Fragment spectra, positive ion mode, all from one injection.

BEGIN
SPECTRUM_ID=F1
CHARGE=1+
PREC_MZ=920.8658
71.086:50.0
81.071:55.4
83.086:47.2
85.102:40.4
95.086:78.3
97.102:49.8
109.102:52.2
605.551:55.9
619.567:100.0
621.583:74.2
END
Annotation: [M+NH4]+ of TG 55:1, C58H110O6 (rule-based lipid annotation). RT 1473 s. Energy setting: 27.5.
Fragment ions: 621.583 = C40H77O4+; 619.567 = C40H75O4+; 605.551 = C39H73O4+; 109.102 = C8H13+; 97.102 = C7H13+; 95.086 = C7H11+; 85.102 = C6H13+; 83.086 = C6H11+; 81.071 = C6H9+; 71.086 = C5H11+

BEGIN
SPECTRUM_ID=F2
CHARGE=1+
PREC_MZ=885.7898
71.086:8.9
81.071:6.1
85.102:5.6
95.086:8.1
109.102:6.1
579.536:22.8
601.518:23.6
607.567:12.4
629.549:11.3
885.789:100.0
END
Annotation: Ion formula probably C55H106NaO6+. RT 1473 s. Energy setting: 27.5.
Fragment ions: 885.789 = precursor; 629.549 = C39H74NaO4+; 601.518 = C37H70NaO4+; 109.102 = C8H13+; 95.086 = C7H11+; 85.102 = C6H13+; 81.071 = C6H9+; 71.086 = C5H11+

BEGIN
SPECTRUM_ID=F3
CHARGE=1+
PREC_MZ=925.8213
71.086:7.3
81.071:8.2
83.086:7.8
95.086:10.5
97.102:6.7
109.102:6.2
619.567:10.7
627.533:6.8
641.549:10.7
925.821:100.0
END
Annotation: Ion formula probably C58H110NaO6+. RT 1474 s. Energy setting: 27.5.
Fragment ions: 925.821 = precursor; 641.549 = C40H74NaO4+; 627.533 = C39H72NaO4+; 109.102 = C8H13+; 97.102 = C7H13+; 95.086 = C7H11+; 83.086 = C6H11+; 81.071 = C6H9+; 71.086 = C5H11+

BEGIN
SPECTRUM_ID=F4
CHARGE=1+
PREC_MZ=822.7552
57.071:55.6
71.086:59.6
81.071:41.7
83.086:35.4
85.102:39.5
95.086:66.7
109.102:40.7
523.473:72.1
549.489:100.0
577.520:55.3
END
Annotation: triacylglycerol; TG 48:1; C51H96O6; [M+NH4]+. RT 1476 s. Energy setting: 27.5.
Fragment ions: 549.489 = C35H65O4+; 523.473 = C33H63O4+; 109.102 = C8H13+; 95.086 = C7H11+; 85.102 = C6H13+; 83.086 = C6H11+; 81.071 = C6H9+; 71.086 = C5H11+; 57.071 = C4H9+

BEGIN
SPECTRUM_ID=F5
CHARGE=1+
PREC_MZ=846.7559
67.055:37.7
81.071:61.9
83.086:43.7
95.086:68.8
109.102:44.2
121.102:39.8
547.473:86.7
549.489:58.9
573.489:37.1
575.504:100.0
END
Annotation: Lipid: TG 50:3 (C53H96O6, [M+NH4]+). RT 1476 s. Energy setting: 27.5.
Fragment ions: 575.504 = C37H67O4+; 573.489 = C37H65O4+; 549.489 = C35H65O4+; 547.473 = C35H63O4+; 109.102 = C8H13+; 95.086 = C7H11+; 83.086 = C6H11+; 81.071 = C6H9+; 67.055 = C5H7+

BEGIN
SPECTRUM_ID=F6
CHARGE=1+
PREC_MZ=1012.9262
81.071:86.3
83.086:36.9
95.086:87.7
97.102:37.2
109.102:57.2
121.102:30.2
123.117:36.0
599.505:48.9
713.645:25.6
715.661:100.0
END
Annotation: triacylglycerol; TG 62:4; C65H118O6; [M+NH4]+. RT 1476 s. Energy setting: 27.5.
Fragment ions: 715.661 = C47H87O4+; 713.645 = C47H85O4+; 599.505 = C39H67O4+; 109.102 = C8H13+; 97.102 = C7H13+; 95.086 = C7H11+; 83.086 = C6H11+; 81.071 = C6H9+

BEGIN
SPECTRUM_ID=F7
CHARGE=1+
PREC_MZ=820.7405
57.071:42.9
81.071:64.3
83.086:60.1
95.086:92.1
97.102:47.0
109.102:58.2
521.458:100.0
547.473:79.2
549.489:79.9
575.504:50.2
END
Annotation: [M+NH4]+ of TG 48:2, C51H94O6 (rule-based lipid annotation). RT 1477 s. Energy setting: 27.5.
Fragment ions: 549.489 = C35H65O4+; 547.473 = C35H63O4+; 521.458 = C33H61O4+; 109.102 = C8H13+; 97.102 = C7H13+; 95.086 = C7H11+; 83.086 = C6H11+; 81.071 = C6H9+; 57.071 = C4H9+

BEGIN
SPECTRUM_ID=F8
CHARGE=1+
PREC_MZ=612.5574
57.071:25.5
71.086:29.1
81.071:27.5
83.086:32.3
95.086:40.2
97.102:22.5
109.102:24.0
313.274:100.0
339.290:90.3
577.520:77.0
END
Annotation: Head-group and chain ions give diacylglycerol: DG 16:0_18:1, C37H70O5, [M+NH4]+. RT 1477 s. Energy setting: 27.5.
Fragment ions: 577.520 = C37H69O4+; 339.290 = C21H39O3+; 313.274 = C19H37O3+; 109.102 = C8H13+; 97.102 = C7H13+; 95.086 = C7H11+; 83.086 = C6H11+; 81.071 = C6H9+; 71.086 = C5H11+; 57.071 = C4H9+

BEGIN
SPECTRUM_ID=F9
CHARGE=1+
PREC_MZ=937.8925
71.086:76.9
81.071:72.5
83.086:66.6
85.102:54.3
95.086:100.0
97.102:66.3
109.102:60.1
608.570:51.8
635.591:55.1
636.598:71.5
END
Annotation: The ion is C58H117N2O6+. This ion alone may not settle the call. Estimated probability 0.95. RT 1477 s. Energy setting: 27.5.
Fragment ions: 636.598 = C40H78NO4+; 109.102 = C8H13+; 97.102 = C7H13+; 95.086 = C7H11+; 85.102 = C6H13+; 83.086 = C6H11+; 81.071 = C6H9+; 71.086 = C5H11+

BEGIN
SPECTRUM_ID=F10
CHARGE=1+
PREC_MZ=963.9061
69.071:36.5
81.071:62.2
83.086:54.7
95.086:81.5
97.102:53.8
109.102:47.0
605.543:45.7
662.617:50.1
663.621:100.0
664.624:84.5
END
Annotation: The ion is C60H119N2O6+. This ion alone may not settle the call. Estimated probability 0.97. RT 1478 s. Energy setting: 27.5.
Fragment ions: 605.543 = C38H71NO4+•; 109.102 = C8H13+; 97.102 = C7H13+; 95.086 = C7H11+; 83.086 = C6H11+; 81.071 = C6H9+; 69.071 = C5H9+

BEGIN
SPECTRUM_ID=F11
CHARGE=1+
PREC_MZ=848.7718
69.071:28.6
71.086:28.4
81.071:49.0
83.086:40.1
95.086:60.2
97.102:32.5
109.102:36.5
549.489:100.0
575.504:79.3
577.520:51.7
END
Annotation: [M+NH4]+ of TG 50:2, C53H98O6 (rule-based lipid annotation). RT 1478 s. Energy setting: 27.5.
Fragment ions: 575.504 = C37H67O4+; 549.489 = C35H65O4+; 109.102 = C8H13+; 97.102 = C7H13+; 95.086 = C7H11+; 83.086 = C6H11+; 81.071 = C6H9+; 71.086 = C5H11+; 69.071 = C5H9+

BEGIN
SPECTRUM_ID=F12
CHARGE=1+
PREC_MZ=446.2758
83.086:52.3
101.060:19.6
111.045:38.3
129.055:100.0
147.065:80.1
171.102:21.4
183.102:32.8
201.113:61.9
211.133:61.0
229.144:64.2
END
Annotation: Ion C22H40NO8+, likely [M+NH4]+ of C22H36O8; structure open. Estimated probability 0.92. RT 1479 s. Energy setting: 27.5.
Fragment ions: 229.144 = C12H21O4+; 211.133 = C12H19O3+; 201.113 = C10H17O4+; 183.102 = C10H15O3+; 171.102 = C9H15O3+; 147.065 = C6H11O4+; 129.055 = C6H9O3+; 111.045 = C6H7O2+; 101.060 = C5H9O2+; 83.086 = C6H11+
Ranked candidates for C22H36O8 [M+NH4]+: O=C1CCCCC(=O)OCCCCOC(=O)CCCCC(=O)OCCCCCCO1 (in silico), p=0.09; CC1(C)COC(=O)CCCCC(=O)OCC(C)(C)COC(=O)CCCCC(=O)OC1, p=0.04; O=C1CCCCCCC(=O)OCCCCOC(=O)CCCCC(=O)OCCCCO1 (in silico), p=0.03; other, p=0.84

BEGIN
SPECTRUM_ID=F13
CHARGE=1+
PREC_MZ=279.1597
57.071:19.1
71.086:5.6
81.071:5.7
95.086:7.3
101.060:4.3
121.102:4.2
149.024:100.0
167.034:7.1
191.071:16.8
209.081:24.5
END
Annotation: Ion C16H23O4+, likely [M+H]+ of C16H22O4; structure open. Estimated probability 0.97. RT 1479 s. Energy setting: 27.5.
Fragment ions: 209.081 = C11H13O4+; 191.071 = C11H11O3+; 167.034 = C8H7O4+; 149.024 = C8H5O3+; 101.060 = C5H9O2+; 95.086 = C7H11+; 81.071 = C6H9+; 71.086 = C5H11+; 57.071 = C4H9+
Ranked candidates for C16H22O4 [M+H]+: 2-O-pentan-2-yl 1-O-propyl benzene-1,2-dicarboxylate, CCCOC(=O)c1ccccc1C(=O)OC(C)CCC, p=0.06; Dibutyl phthalate, CCCCOC(=O)c1ccccc1C(=O)OCCCC, p=0.04; Diisobutyl phthalate, CC(C)COC(=O)c1ccccc1C(=O)OCC(C)C, p=0.03; other, p=0.87

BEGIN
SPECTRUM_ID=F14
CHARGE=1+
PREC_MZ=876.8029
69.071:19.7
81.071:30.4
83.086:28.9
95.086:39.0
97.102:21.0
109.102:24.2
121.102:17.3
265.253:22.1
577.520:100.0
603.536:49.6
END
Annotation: triacylglycerol; TG 52:2; C55H102O6; [M+NH4]+. RT 1481 s. Energy setting: 27.5.
Fragment ions: 603.536 = C39H71O4+; 577.520 = C37H69O4+; 265.253 = C18H33O+; 109.102 = C8H13+; 97.102 = C7H13+; 95.086 = C7H11+; 83.086 = C6H11+; 81.071 = C6H9+; 69.071 = C5H9+

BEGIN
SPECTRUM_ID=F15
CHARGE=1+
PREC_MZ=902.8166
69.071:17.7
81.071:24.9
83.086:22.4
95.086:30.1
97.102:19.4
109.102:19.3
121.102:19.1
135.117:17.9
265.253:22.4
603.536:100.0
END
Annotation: The ion is C55H109NNaO6+. This ion alone may not settle the call. Estimated probability 0.98. RT 1481 s. Energy setting: 27.5.
Fragment ions: 603.536 = C37H72NaO4+; 109.102 = C8H13+; 97.102 = C7H13+; 95.086 = C7H11+; 83.086 = C6H11+; 81.071 = C6H9+; 69.071 = C5H9+

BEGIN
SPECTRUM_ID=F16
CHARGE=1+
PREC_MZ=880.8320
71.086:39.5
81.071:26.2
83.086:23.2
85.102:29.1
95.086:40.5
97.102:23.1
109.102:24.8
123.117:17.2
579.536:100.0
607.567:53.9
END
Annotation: Level 3: TG 52:0 | C55H106O6 | [M+NH4]+. RT 1481 s. Energy setting: 27.5.
Fragment ions: 579.536 = C37H71O4+; 109.102 = C8H13+; 97.102 = C7H13+; 95.086 = C7H11+; 85.102 = C6H13+; 83.086 = C6H11+; 81.071 = C6H9+; 71.086 = C5H11+

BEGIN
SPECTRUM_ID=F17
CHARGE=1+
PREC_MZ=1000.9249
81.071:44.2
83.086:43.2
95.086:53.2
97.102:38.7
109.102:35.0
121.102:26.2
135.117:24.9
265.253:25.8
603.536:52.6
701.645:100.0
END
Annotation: [M+NH4]+ of TG 61:3, C64H118O6 (rule-based lipid annotation). RT 1481 s. Energy setting: 27.5.
Fragment ions: 603.536 = C39H71O4+; 109.102 = C8H13+; 97.102 = C7H13+; 95.086 = C7H11+; 83.086 = C6H11+; 81.071 = C6H9+

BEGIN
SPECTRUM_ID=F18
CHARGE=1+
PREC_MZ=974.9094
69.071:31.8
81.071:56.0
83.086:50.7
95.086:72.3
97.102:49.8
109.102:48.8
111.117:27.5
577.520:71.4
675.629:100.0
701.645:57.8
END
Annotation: [M+NH4]+ of TG 59:2, C62H116O6 (rule-based lipid annotation). Sum composition; the individual chains are not resolved. RT 1481 s. Energy setting: 27.5.
Fragment ions: 577.520 = C37H69O4+; 111.117 = C8H15+; 109.102 = C8H13+; 97.102 = C7H13+; 95.086 = C7H11+; 83.086 = C6H11+; 81.071 = C6H9+; 69.071 = C5H9+

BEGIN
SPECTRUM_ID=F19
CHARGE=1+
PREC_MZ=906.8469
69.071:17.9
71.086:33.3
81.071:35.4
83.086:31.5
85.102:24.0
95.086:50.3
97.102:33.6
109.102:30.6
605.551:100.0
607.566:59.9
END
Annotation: triacylglycerol; TG 54:1; C57H108O6; [M+NH4]+. RT 1482 s. Energy setting: 27.5.
Fragment ions: 109.102 = C8H13+; 97.102 = C7H13+; 95.086 = C7H11+; 85.102 = C6H13+; 83.086 = C6H11+; 81.071 = C6H9+; 71.086 = C5H11+; 69.071 = C5H9+

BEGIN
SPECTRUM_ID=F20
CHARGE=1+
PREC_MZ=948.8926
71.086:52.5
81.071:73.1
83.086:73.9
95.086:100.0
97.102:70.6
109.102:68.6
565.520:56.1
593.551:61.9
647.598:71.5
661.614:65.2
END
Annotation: Ion C60H118NO6+, likely [M+NH4]+ of C60H114O6; structure open. Estimated probability 0.92. RT 1482 s. Energy setting: 27.5.
Fragment ions: 661.614 = C43H81O4+; 593.551 = C38H73O4+; 565.520 = C36H69O4+; 109.102 = C8H13+; 97.102 = C7H13+; 95.086 = C7H11+; 83.086 = C6H11+; 81.071 = C6H9+; 71.086 = C5H11+

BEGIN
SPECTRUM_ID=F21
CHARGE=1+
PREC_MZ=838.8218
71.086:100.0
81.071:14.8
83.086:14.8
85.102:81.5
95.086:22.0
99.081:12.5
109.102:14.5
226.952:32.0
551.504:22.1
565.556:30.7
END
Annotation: Ion formula probably C53H108NO5+. RT 1482 s. Energy setting: 27.5.
Fragment ions: 109.102 = C8H13+; 99.081 = C6H11O+; 95.086 = C7H11+; 85.102 = C6H13+; 83.086 = C6H11+; 81.071 = C6H9+; 71.086 = C5H11+

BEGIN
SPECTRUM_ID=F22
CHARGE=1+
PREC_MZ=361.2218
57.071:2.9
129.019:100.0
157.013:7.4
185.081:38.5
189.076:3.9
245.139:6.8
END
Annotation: [M+H]+, C18H32O7, CCCCOC(=O)CC(O)(CC(=O)OCCCC)C(=O)OCCCC, Tributyl citrate [level 2]. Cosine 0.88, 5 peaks. RT 1482 s. Energy setting: 27.5.
Fragment ions: 185.081 = C9H13O4+; 157.013 = C6H5O5+; 129.019 = C5H5O4+; 57.071 = C4H9+ (*CCCC)

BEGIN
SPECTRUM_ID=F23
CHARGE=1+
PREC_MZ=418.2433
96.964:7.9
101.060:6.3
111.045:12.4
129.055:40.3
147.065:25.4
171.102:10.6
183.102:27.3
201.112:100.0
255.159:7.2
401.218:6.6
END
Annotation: The ion is C20H36NO8+. Estimated probability 1.00. RT 1483 s. Energy setting: 27.5.
Fragment ions: 401.218 = C20H33O8+; 255.159 = C14H23O4+; 201.112 = C10H17O4+; 183.102 = C10H15O3+; 171.102 = C9H15O3+; 147.065 = C6H11O4+; 129.055 = C6H9O3+; 111.045 = C6H7O2+; 101.060 = C5H9O2+

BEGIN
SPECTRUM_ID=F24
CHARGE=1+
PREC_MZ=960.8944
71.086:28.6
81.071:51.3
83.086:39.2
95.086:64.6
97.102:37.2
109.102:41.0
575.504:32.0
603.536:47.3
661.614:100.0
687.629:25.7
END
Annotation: Level 3: TG 58:2 | C61H114O6 | [M+NH4]+. Only the total of carbons and double bonds is known. RT 1483 s. Energy setting: 27.5.
Fragment ions: 661.614 = C43H81O4+; 603.536 = C39H71O4+; 575.504 = C37H67O4+; 109.102 = C8H13+; 97.102 = C7H13+; 95.086 = C7H11+; 83.086 = C6H11+; 81.071 = C6H9+; 71.086 = C5H11+

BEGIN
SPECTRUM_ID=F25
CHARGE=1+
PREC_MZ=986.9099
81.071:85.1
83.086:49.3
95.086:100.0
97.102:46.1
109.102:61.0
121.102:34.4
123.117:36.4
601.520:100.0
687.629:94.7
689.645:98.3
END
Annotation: Level 3: TG 60:3 | C63H116O6 | [M+NH4]+. RT 1483 s. Energy setting: 27.5.
Fragment ions: 601.520 = C39H69O4+; 109.102 = C8H13+; 97.102 = C7H13+; 95.086 = C7H11+; 83.086 = C6H11+; 81.071 = C6H9+

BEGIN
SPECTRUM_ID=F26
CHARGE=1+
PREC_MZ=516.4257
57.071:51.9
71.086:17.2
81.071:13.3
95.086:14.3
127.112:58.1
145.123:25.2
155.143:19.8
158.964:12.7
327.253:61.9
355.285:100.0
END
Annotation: Ion C29H58NO6+, likely [M+NH4]+ of C29H54O6; structure open. Estimated probability 0.98. RT 1485 s. Energy setting: 27.5.
Fragment ions: 355.285 = C21H39O4+; 155.143 = C10H19O+; 145.123 = C8H17O2+; 127.112 = C8H15O+; 95.086 = C7H11+; 81.071 = C6H9+; 71.086 = C5H11+; 57.071 = C4H9+

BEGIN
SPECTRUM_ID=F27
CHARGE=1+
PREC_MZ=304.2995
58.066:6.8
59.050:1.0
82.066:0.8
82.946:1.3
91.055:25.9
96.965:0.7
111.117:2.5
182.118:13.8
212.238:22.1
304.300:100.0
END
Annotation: Benzododecinium, CCCCCCCCCCCC[N+](C)(C)Cc1ccccc1 or a close isomer (C21H38N, [M]+). Estimated probability 0.99. RT 1485 s. Energy setting: 27.5.
Fragment ions: 304.300 = precursor; 212.238 = C14H30N+; 111.117 = C8H15+; 91.055 = C7H7+; 58.066 = C3H8N+
Ranked candidates for C21H38N [M]+: Benzododecinium, CCCCCCCCCCCC[N+](C)(C)Cc1ccccc1, p=0.99; other, p=0.01

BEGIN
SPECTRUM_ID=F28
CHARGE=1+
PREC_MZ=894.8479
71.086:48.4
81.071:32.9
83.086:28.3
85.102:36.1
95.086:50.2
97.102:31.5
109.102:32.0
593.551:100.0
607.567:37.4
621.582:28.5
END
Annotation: Level 3: TG 53:0 | C56H108O6 | [M+NH4]+. RT 1486 s. Energy setting: 27.5.
Fragment ions: 607.567 = C39H75O4+; 593.551 = C38H73O4+; 109.102 = C8H13+; 97.102 = C7H13+; 95.086 = C7H11+; 85.102 = C6H13+; 83.086 = C6H11+; 81.071 = C6H9+; 71.086 = C5H11+

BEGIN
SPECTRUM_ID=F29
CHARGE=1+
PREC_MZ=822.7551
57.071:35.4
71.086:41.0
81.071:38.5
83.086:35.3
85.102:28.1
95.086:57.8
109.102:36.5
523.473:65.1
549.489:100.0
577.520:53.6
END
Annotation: triacylglycerol; TG 48:1; C51H96O6; [M+NH4]+. Only the total of carbons and double bonds is known. RT 1487 s. Energy setting: 27.5.
Fragment ions: 577.520 = C37H69O4+; 549.489 = C35H65O4+; 523.473 = C33H63O4+; 109.102 = C8H13+; 95.086 = C7H11+; 85.102 = C6H13+; 83.086 = C6H11+; 81.071 = C6H9+; 71.086 = C5H11+; 57.071 = C4H9+

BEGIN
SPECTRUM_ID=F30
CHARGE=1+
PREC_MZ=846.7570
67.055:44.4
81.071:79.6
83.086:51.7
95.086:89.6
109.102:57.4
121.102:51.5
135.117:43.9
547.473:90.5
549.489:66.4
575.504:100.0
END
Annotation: Level 3: TG 50:3 | C53H96O6 | [M+NH4]+. RT 1487 s. Energy setting: 27.5.
Fragment ions: 575.504 = C37H67O4+; 549.489 = C35H65O4+; 547.473 = C35H63O4+; 109.102 = C8H13+; 95.086 = C7H11+; 83.086 = C6H11+; 81.071 = C6H9+; 67.055 = C5H7+

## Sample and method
Sample origin: Homo sapiens
Instrument: Thermo Q Exactive Orbitrap
Extract: hexane phase (neutral lipids)
Material: adipose tissue
Clinical group: healthy
Sample metadata: chromatography: Reversed phase; Thermo Accucore C18 (150 x 2.1mm,2.6um); sample source: Gluteal WAT; extraction phase: HEX
Dataset: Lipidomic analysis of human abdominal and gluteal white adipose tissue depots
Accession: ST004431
